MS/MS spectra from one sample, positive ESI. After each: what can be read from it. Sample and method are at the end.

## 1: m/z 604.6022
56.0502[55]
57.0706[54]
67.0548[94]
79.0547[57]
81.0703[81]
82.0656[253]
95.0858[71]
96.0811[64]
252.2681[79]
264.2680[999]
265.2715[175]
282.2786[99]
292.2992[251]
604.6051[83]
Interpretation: Ion formula C40H78NO2+; adduct and structure open. Elutes at 5.2 min.
Fragment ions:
- 604.6051 C40H78NO2+ (precursor)
- 292.2992 C20H38N+
- 282.2786 C18H36NO+
- 264.2680 C18H34N+
- 252.2681 C17H34N+
- 96.0811 C6H10N+
- 95.0858 C7H11+
- 82.0656 C5H8N+
- 81.0703 C6H9+
- 79.0547 C6H7+
- 67.0548 C5H7+
- 57.0706 C4H9+
- 56.0502 C3H6N+

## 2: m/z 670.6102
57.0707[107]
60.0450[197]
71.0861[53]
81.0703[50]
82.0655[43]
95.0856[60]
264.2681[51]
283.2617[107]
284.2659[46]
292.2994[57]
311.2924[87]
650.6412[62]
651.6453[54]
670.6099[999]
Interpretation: [M+Na]+ of Cer 42:2;O2, C42H81NO3. Another ion of the same compound would help confirm this. Elutes at 5.2 min.
Fragment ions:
- 670.6099 C42H81NNaO3+ (precursor)
- 95.0856 C7H11+
- 82.0655 C5H8N+
- 81.0703 C6H9+
- 71.0861 C5H11+
- 60.0450 C2H6NO+
- 57.0707 C4H9+

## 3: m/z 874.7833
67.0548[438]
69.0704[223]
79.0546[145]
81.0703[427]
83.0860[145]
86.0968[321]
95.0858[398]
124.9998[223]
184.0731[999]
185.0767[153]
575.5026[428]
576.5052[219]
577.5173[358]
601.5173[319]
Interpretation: Level 4: C55H104NO6+. Elutes at 5.2 min.
Fragment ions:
- 575.5026 C37H67O4+
- 184.0731 C9H12O4+•
- 95.0858 C7H11+
- 86.0968 C5H12N+
- 83.0860 C6H11+
- 81.0703 C6H9+
- 79.0546 C6H7+
- 69.0704 C5H9+
- 67.0548 C5H7+

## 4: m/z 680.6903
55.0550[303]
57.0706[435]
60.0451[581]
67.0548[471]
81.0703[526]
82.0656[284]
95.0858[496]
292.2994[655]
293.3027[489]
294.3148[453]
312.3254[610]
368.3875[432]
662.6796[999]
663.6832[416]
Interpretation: Ion C44H90NO3+, likely [M+H]+ of C44H89NO3; structure open. Class: Sphingolipids. Elutes at 5.4 min.
Fragment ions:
- 662.6796 C44H88NO2+ (H2O lost)
- 312.3254 C20H42NO+
- 294.3148 C20H40N+
- 292.2994 C20H38N+
- 95.0858 C7H11+
- 82.0656 C5H8N+
- 81.0703 C6H9+
- 67.0548 C5H7+
- 60.0451 C2H6NO+
- 57.0706 C4H9+
- 55.0550 C4H7+

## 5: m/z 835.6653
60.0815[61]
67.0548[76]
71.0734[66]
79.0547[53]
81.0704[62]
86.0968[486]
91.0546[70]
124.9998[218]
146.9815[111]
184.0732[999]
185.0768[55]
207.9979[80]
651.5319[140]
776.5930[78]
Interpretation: Ion formula C47H93N2NaO6P+; adduct and structure open. Class: Sphingolipids. Elutes at 5.6 min.
Fragment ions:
- 776.5930 C44H84NNaO6P+ (C3H9N lost)
- 207.9979 C3H8NNaO6P+
- 146.9815 C2H5NaO4P+
- 91.0546 C7H7+
- 86.0968 C5H12N+
- 81.0704 C6H9+
- 79.0547 C6H7+
- 67.0548 C5H7+
- 60.0815 C3H10N+

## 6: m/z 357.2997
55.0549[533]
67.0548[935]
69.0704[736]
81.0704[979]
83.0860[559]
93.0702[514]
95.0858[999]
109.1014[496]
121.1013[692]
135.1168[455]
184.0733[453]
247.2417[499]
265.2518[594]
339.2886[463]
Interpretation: Lipid MG 18:1 (C21H40O4, [M+H]+), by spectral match. The chain is known only by its carbons and double bonds. Belongs to monoacylglycerol. Elutes at 5.7 min.
Fragment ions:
- 339.2886 C21H39O3+ (H2O lost)
- 247.2417 C18H31+
- 135.1168 C10H15+
- 121.1013 C9H13+
- 109.1014 C8H13+
- 95.0858 C7H11+
- 93.0702 C7H9+
- 83.0860 C6H11+
- 81.0704 C6H9+
- 69.0704 C5H9+
- 67.0548 C5H7+
- 55.0549 C4H7+

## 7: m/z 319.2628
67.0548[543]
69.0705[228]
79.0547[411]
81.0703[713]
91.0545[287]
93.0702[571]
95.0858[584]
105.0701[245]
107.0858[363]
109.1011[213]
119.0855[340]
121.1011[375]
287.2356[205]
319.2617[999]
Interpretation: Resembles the [M+H-H2O]+ spectrum of FA 18:3;O (m/z 277.2162); the precursor differs by +C3H6. That gives C21H35O2+. Reads as C3H6 more (longer chain). The scaffold is a hypothesis. Elutes at 6.8 min.
Fragment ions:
- 319.2617 C21H35O2+ (precursor)
- 121.1011 C9H13+
- 119.0855 C9H11+
- 109.1011 C8H13+
- 107.0858 C8H11+
- 105.0701 C8H9+
- 95.0858 C7H11+
- 93.0702 C7H9+
- 91.0545 C7H7+
- 81.0703 C6H9+
- 79.0547 C6H7+
- 69.0705 C5H9+
- 67.0548 C5H7+

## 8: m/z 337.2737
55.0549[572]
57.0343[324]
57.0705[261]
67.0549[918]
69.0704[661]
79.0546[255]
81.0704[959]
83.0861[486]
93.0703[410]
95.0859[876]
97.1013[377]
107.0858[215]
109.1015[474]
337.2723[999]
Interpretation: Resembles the [M+H-H2O]+ spectrum of MG 18:1 (m/z 339.2894); the precursor differs by -H2. Ion formula C21H37O3+. Treat the relationship as a lead only. Elutes at 7.1 min.
Fragment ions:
- 337.2723 C21H37O3+ (precursor)
- 109.1015 C8H13+
- 107.0858 C8H11+
- 97.1013 C7H13+
- 95.0859 C7H11+
- 93.0703 C7H9+
- 83.0861 C6H11+
- 81.0704 C6H9+
- 79.0546 C6H7+
- 69.0704 C5H9+
- 67.0549 C5H7+
- 57.0705 C4H9+
- 57.0343 C3H5O+
- 55.0549 C4H7+

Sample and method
Organism or sample type: Mus musculus
Mass spectrometer: Q Exactive Plus
Preparation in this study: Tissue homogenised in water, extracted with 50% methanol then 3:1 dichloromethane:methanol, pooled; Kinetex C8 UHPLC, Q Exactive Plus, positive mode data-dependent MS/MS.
Run details: strain: C3H/HeJ; material: oesophagus; treatment: uninfected, no treatment; health: healthy; time: 17 days after infection; method: C8 column, positive mode, Q Exactive Plus
Study: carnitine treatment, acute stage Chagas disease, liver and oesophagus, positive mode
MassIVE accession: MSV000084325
